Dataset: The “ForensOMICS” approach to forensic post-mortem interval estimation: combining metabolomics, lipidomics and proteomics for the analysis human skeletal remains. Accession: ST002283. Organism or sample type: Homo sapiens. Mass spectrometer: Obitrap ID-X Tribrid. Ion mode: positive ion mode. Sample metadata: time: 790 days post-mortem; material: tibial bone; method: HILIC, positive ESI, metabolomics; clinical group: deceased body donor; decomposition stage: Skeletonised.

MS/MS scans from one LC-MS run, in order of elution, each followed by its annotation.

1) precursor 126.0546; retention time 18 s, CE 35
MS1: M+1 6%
strong (>30%): 126.0544 [C6H8NO2+ (precursor)]
medium (5-30%): 53.0383 [C4H5+] 56.0492 [C3H6N+] 71.0124 [C3H3O2+] 80.0491 [C5H6N+] 81.0331 [C5H5O+]
weak (<5%): 54.0335 [C3H4N+] 55.0176 [C3H3O+] 55.0538 [C4H7+] 56.9646 57.0332 [C3H5O+] 58.0648 68.9967 [C3HO2+] 70.0647 [C4H8N+] 76.1111 84.9249 84.9593 98.0597 [C5H8NO+] 102.9699 108.0438 [C6H6NO+] 109.0279 [C6H5O2+] 116.9237
Call: Composition C6H8NO2+; not identified further.

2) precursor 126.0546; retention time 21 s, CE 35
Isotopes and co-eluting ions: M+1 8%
strong (>30%): 126.0544 [C6H8NO2+ (precursor)]
medium (5-30%): 53.0383 [C4H5+] 54.0335 [C3H4N+] 56.0491 [C3H6N+] 71.0124 [C3H3O2+] 81.0331 [C5H5O+]
weak (<5%): 55.0176 [C3H3O+] 55.0539 [C4H7+] 56.9646 57.0332 [C3H5O+] 58.0648 58.9155 68.9967 [C3HO2+] 70.0648 [C4H8N+] 71.9992 80.0490 [C5H6N+] 84.9593 98.0596 [C5H8NO+] 108.0438 [C6H6NO+] 109.0075 109.0279 [C6H5O2+]
Call: Composition C6H8NO2+; not identified further.

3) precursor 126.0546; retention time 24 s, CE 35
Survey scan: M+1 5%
strong (>30%): 126.0544 [C6H8NO2+ (precursor)]
medium (5-30%): 53.0383 [C4H5+] 56.0492 [C3H6N+] 71.0124 [C3H3O2+] 80.0490 [C5H6N+] 81.0331 [C5H5O+]
weak (<5%): 53.0006 54.0335 [C3H4N+] 55.0175 [C3H3O+] 55.0539 [C4H7+] 56.9645 57.0333 [C3H5O+] 58.0648 68.9967 [C3HO2+] 70.0648 [C4H8N+] 84.9594 98.0597 [C5H8NO+] 108.0440 [C6H6NO+] 109.0279 [C6H5O2+]
Call: Composition C6H8NO2+; not identified further.

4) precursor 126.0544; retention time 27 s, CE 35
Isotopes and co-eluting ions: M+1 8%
strong (>30%): 126.0543 [C6H8NO2+ (precursor)]
medium (5-30%): 53.0383 [C4H5+] 56.0492 [C3H6N+] 71.0123 [C3H3O2+] 80.0490 [C5H6N+] 81.0330 [C5H5O+]
weak (<5%): 54.0335 [C3H4N+] 55.0175 [C3H3O+] 55.0539 [C4H7+] 56.9645 57.0332 [C3H5O+] 58.0649 68.9967 [C3HO2+] 70.0647 [C4H8N+] 98.0595 [C5H8NO+] 108.0438 [C6H6NO+] 109.0278 [C6H5O2+] 109.0348
Call: Composition C6H8NO2+; not identified further.

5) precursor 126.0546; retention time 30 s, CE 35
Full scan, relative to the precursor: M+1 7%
strong (>30%): 126.0544 [C6H8NO2+ (precursor)]
medium (5-30%): 53.0383 [C4H5+] 56.0492 [C3H6N+] 71.0124 [C3H3O2+] 81.0331 [C5H5O+]
weak (<5%): 53.0398 54.0336 [C3H4N+] 55.0539 [C4H7+] 56.9644 57.0332 [C3H5O+] 58.0649 68.9968 [C3HO2+] 70.0648 [C4H8N+] 80.0491 [C5H6N+] 84.9592 98.0597 [C5H8NO+] 108.0439 [C6H6NO+] 109.0279 [C6H5O2+]
Call: Composition C6H8NO2+; not identified further.

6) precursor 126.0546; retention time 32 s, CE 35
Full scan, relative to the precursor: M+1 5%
strong (>30%): 126.0544 [C6H8NO2+ (precursor)]
medium (5-30%): 53.0382 [C4H5+] 56.0492 [C3H6N+] 71.0124 [C3H3O2+] 80.0490 [C5H6N+] 81.0331 [C5H5O+]
weak (<5%): 54.0335 [C3H4N+] 54.0349 55.0176 [C3H3O+] 55.0539 [C4H7+] 56.0015 56.9301 57.0332 [C3H5O+] 68.9968 [C3HO2+] 70.0647 [C4H8N+] 84.9593 98.0595 [C5H8NO+] 108.0438 [C6H6NO+] 109.0279 [C6H5O2+]
Call: Composition C6H8NO2+; not identified further.

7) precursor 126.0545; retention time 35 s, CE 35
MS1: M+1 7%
strong (>30%): 126.0544 [C6H8NO2+ (precursor)]
medium (5-30%): 53.0383 [C4H5+] 56.0492 [C3H6N+] 71.0124 [C3H3O2+] 81.0331 [C5H5O+]
weak (<5%): 53.0398 54.0335 [C3H4N+] 55.0176 [C3H3O+] 55.0539 [C4H7+] 56.9646 57.0332 [C3H5O+] 58.0648 68.9967 [C3HO2+] 70.0648 [C4H8N+] 80.0490 [C5H6N+] 84.9594 98.0597 [C5H8NO+] 108.0440 [C6H6NO+] 109.0279 [C6H5O2+]
Call: Composition C6H8NO2+; not identified further.

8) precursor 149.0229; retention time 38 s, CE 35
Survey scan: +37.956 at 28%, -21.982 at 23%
strong (>30%): 65.0382 [C5H5+] 108.0440 121.0275 [C7H5O2+] 149.0226 [C8H5O3+ (precursor)]
medium (5-30%): 72.9569 95.8588 105.0327 [C7H5O+] 124.9942
Call: Composition C8H5O3+; not identified further.

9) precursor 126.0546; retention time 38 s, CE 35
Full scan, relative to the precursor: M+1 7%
strong (>30%): 126.0544 [C6H8NO2+ (precursor)]
medium (5-30%): 53.0383 [C4H5+] 56.0492 [C3H6N+] 71.0124 [C3H3O2+] 81.0331 [C5H5O+]
weak (<5%): 54.0335 [C3H4N+] 55.0175 [C3H3O+] 55.0539 [C4H7+] 56.9644 57.0332 [C3H5O+] 58.0648 70.0647 [C4H8N+] 70.0666 80.0491 [C5H6N+] 84.9594 92.8764 98.0596 [C5H8NO+] 106.9942 108.0438 [C6H6NO+] 109.0279 [C6H5O2+]
Call: Composition C6H8NO2+; not identified further.

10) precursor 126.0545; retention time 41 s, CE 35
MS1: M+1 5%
strong (>30%): 126.0544 [C6H8NO2+ (precursor)]
medium (5-30%): 53.0382 [C4H5+] 56.0492 [C3H6N+] 71.0124 [C3H3O2+] 81.0330 [C5H5O+] 108.0438 [C6H6NO+]
weak (<5%): 54.0335 [C3H4N+] 55.0176 [C3H3O+] 55.0539 [C4H7+] 57.0332 [C3H5O+] 68.9967 [C3HO2+] 70.0647 [C4H8N+] 80.0490 [C5H6N+] 84.9594 94.9717 98.0595 [C5H8NO+] 103.9587 109.0279 [C6H5O2+]
Call: Composition C6H8NO2+; not identified further.

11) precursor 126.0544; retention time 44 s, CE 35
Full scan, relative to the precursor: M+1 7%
strong (>30%): 126.0544 [C6H8NO2+ (precursor)]
medium (5-30%): 53.0382 [C4H5+] 56.0492 [C3H6N+] 71.0124 [C3H3O2+] 80.0491 [C5H6N+] 81.0331 [C5H5O+]
weak (<5%): 54.0335 [C3H4N+] 55.0176 [C3H3O+] 55.0539 [C4H7+] 56.9645 57.0332 [C3H5O+] 58.0649 68.9968 [C3HO2+] 70.0648 [C4H8N+] 72.0747 84.9593 98.0596 [C5H8NO+] 108.0439 [C6H6NO+] 109.0278 [C6H5O2+] 119.0445
Call: Composition C6H8NO2+; not identified further.

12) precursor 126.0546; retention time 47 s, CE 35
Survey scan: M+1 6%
strong (>30%): 126.0544 [C6H8NO2+ (precursor)]
medium (5-30%): 53.0383 [C4H5+] 56.0492 [C3H6N+] 71.0124 [C3H3O2+] 81.0331 [C5H5O+] 108.0439 [C6H6NO+]
weak (<5%): 54.0335 [C3H4N+] 55.0174 [C3H3O+] 55.0539 [C4H7+] 56.9425 56.9645 57.0332 [C3H5O+] 68.9968 [C3HO2+] 70.0648 [C4H8N+] 80.0491 [C5H6N+] 84.9593 98.0596 [C5H8NO+] 109.0281 [C6H5O2+] 110.9050
Call: Composition C6H8NO2+; not identified further.

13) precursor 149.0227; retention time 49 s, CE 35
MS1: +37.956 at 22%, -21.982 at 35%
strong (>30%): 65.0382 [C5H5+] 108.0439 121.0280 [C7H5O2+] 126.0546 149.0228 [C8H5O3+ (precursor)]
medium (5-30%): 93.0331 [C6H5O+] 95.0484 114.9884 135.9141 141.1823
Call: Composition C8H5O3+; not identified further. Possibly formed in the source.

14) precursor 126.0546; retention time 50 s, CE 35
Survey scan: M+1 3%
strong (>30%): 126.0544 [C6H8NO2+ (precursor)]
medium (5-30%): 53.0383 [C4H5+] 56.0492 [C3H6N+] 71.0124 [C3H3O2+] 80.0491 [C5H6N+] 81.0331 [C5H5O+] 108.0439 [C6H6NO+]
weak (<5%): 50.0116 53.0398 54.0335 [C3H4N+] 55.0175 [C3H3O+] 55.0539 [C4H7+] 56.9645 57.0331 [C3H5O+] 58.0649 68.9968 [C3HO2+] 70.0647 [C4H8N+] 98.0597 [C5H8NO+] 109.0279 [C6H5O2+] 120.9052
Call: Composition C6H8NO2+; not identified further.

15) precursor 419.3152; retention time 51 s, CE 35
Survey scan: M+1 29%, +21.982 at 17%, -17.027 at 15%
strong (>30%): 71.0851 [C5H11+] 85.1008 [C6H13+] 149.0227 [C8H5O3+]
medium (5-30%): 71.9201 141.1616 143.8536 168.1683 299.8094
Call: C26H43O4+; most likely C26H42O4 as [M+H]+. No structure assigned. Class: Benzene and substituted derivatives.
Chance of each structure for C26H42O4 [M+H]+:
  Diisononyl phthalate, CC(C)CCCCCCOC(=O)c1ccccc1C(=O)OCCCCCCC(C)C: 17%
  Bis(3,5,5-trimethylhexyl) phthalate, CC(CCOC(=O)c1ccccc1C(=O)OCCC(C)CC(C)(C)C)CC(C)(C)C: 7%
  Dinonyl phthalate, CCCCCCCCCOC(=O)c1ccccc1C(=O)OCCCCCCCCC: 4%
  Maxacalcitol, C=C1C(=CC=C2CCCC3(C)C2CCC3C(C)OCCC(C)(C)O)CC(O)CC1O: 3%
  other: 69%

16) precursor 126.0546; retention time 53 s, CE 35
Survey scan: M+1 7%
strong (>30%): 126.0545 [C6H8NO2+ (precursor)]
medium (5-30%): 53.0383 [C4H5+] 56.0492 [C3H6N+] 71.0124 [C3H3O2+] 80.0491 [C5H6N+] 81.0331 [C5H5O+]
weak (<5%): 50.0114 53.0397 54.0127 54.0336 [C3H4N+] 55.0177 [C3H3O+] 55.0539 [C4H7+] 56.9646 57.0332 [C3H5O+] 68.9969 [C3HO2+] 70.0648 [C4H8N+] 84.9593 97.1310 98.0597 [C5H8NO+] 108.0440 [C6H6NO+] 109.0278 [C6H5O2+]
Call: Composition C6H8NO2+; not identified further.

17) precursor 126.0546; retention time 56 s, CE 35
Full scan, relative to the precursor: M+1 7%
strong (>30%): 126.0544 [C6H8NO2+ (precursor)]
medium (5-30%): 53.0383 [C4H5+] 56.0492 [C3H6N+] 71.0124 [C3H3O2+] 80.0490 [C5H6N+] 81.0331 [C5H5O+]
weak (<5%): 53.0398 54.0335 [C3H4N+] 55.0174 [C3H3O+] 55.0539 [C4H7+] 56.9645 57.0333 [C3H5O+] 58.0648 67.9957 68.9967 [C3HO2+] 70.0648 [C4H8N+] 76.1050 84.9592 98.0596 [C5H8NO+] 108.0439 [C6H6NO+] 109.0278 [C6H5O2+]
Call: Composition C6H8NO2+; not identified further.

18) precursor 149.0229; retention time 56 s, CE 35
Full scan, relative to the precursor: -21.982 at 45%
strong (>30%): 65.0382 [C5H5+] 108.0440 126.0543 149.0227 [C8H5O3+ (precursor)]
medium (5-30%): 84.0855 121.0284 [C7H5O2+]
Call: Composition C8H5O3+; not identified further.

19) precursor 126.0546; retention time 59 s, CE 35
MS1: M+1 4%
strong (>30%): 126.0545 [C6H8NO2+ (precursor)]
medium (5-30%): 53.0383 [C4H5+] 56.0492 [C3H6N+] 71.0124 [C3H3O2+] 80.0491 [C5H6N+] 81.0331 [C5H5O+]
weak (<5%): 53.0398 54.0336 [C3H4N+] 55.0176 [C3H3O+] 55.0539 [C4H7+] 56.9646 57.0332 [C3H5O+] 65.0383 [C5H5+] 68.9968 [C3HO2+] 70.0648 [C4H8N+] 84.0970 84.9594 98.0596 [C5H8NO+] 108.0439 [C6H6NO+] 109.0278 [C6H5O2+] 115.9923 122.8847
Call: Composition C6H8NO2+; not identified further.

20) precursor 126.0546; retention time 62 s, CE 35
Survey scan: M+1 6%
strong (>30%): 126.0544 [C6H8NO2+ (precursor)]
medium (5-30%): 53.0383 [C4H5+] 56.0492 [C3H6N+] 71.0124 [C3H3O2+] 81.0331 [C5H5O+]
weak (<5%): 54.0335 [C3H4N+] 55.0176 [C3H3O+] 55.0539 [C4H7+] 56.9644 57.0331 [C3H5O+] 58.0650 68.9968 [C3HO2+] 70.0648 [C4H8N+] 80.0490 [C5H6N+] 84.9594 98.0596 [C5H8NO+] 107.8565 107.8798 108.0439 [C6H6NO+] 109.0279 [C6H5O2+] 118.9295
Call: Composition C6H8NO2+; not identified further.

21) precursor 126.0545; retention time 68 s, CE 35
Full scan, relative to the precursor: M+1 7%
strong (>30%): 126.0545 [C6H8NO2+ (precursor)]
medium (5-30%): 53.0383 [C4H5+] 56.0492 [C3H6N+] 71.0124 [C3H3O2+] 81.0331 [C5H5O+]
weak (<5%): 53.0398 54.0336 [C3H4N+] 55.0175 [C3H3O+] 55.0540 [C4H7+] 57.0332 [C3H5O+] 68.9968 [C3HO2+] 70.0648 [C4H8N+] 80.0491 [C5H6N+] 84.9594 98.0597 [C5H8NO+] 108.0439 [C6H6NO+] 109.0278 [C6H5O2+]
Call: Composition C6H8NO2+; not identified further.

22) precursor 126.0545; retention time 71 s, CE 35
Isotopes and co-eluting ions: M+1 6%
strong (>30%): 126.0544 [C6H8NO2+ (precursor)]
medium (5-30%): 53.0383 [C4H5+] 56.0492 [C3H6N+] 71.0124 [C3H3O2+] 80.0491 [C5H6N+] 81.0331 [C5H5O+]
weak (<5%): 53.0398 54.0335 [C3H4N+] 55.0176 [C3H3O+] 55.0540 [C4H7+] 57.0332 [C3H5O+] 58.0650 59.0780 68.9967 [C3HO2+] 70.0647 [C4H8N+] 70.9254 80.0514 93.0783 98.0595 [C5H8NO+] 108.0439 [C6H6NO+] 109.0280 [C6H5O2+] 111.0017
Call: Composition C6H8NO2+; not identified further.

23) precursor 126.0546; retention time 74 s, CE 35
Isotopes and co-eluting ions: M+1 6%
strong (>30%): 126.0544 [C6H8NO2+ (precursor)]
medium (5-30%): 53.0383 [C4H5+] 56.0492 [C3H6N+] 71.0124 [C3H3O2+] 80.0490 [C5H6N+] 81.0331 [C5H5O+]
weak (<5%): 54.0335 [C3H4N+] 55.0175 [C3H3O+] 55.0539 [C4H7+] 56.9644 57.0331 [C3H5O+] 58.0649 59.0609 68.9967 [C3HO2+] 70.0648 [C4H8N+] 83.9214 84.9591 88.8778 98.0596 [C5H8NO+] 108.0439 [C6H6NO+] 109.0279 [C6H5O2+] 115.8827
Call: Composition C6H8NO2+; not identified further.

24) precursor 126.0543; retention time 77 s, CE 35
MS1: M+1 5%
strong (>30%): 126.0544 [C6H8NO2+ (precursor)]
medium (5-30%): 53.0383 [C4H5+] 56.0492 [C3H6N+] 71.0124 [C3H3O2+] 81.0330 [C5H5O+]
weak (<5%): 54.0335 [C3H4N+] 55.0175 [C3H3O+] 55.0539 [C4H7+] 56.9645 57.0331 [C3H5O+] 68.9967 [C3HO2+] 70.0647 [C4H8N+] 80.0491 [C5H6N+] 84.9595 95.1034 98.0595 [C5H8NO+] 108.0438 [C6H6NO+] 109.0278 [C6H5O2+]
Call: Composition C6H8NO2+; not identified further.

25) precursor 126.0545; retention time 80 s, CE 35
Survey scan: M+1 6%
strong (>30%): 126.0545 [C6H8NO2+ (precursor)]
medium (5-30%): 53.0383 [C4H5+] 56.0492 [C3H6N+] 71.0124 [C3H3O2+] 81.0331 [C5H5O+]
weak (<5%): 53.0021 [C3HO+] 54.0336 [C3H4N+] 55.0175 [C3H3O+] 55.0539 [C4H7+] 57.0332 [C3H5O+] 58.0649 68.9968 [C3HO2+] 70.0648 [C4H8N+] 80.0492 [C5H6N+] 84.9593 98.0597 [C5H8NO+] 108.0439 [C6H6NO+] 109.0278 [C6H5O2+]
Call: Composition C6H8NO2+; not identified further.
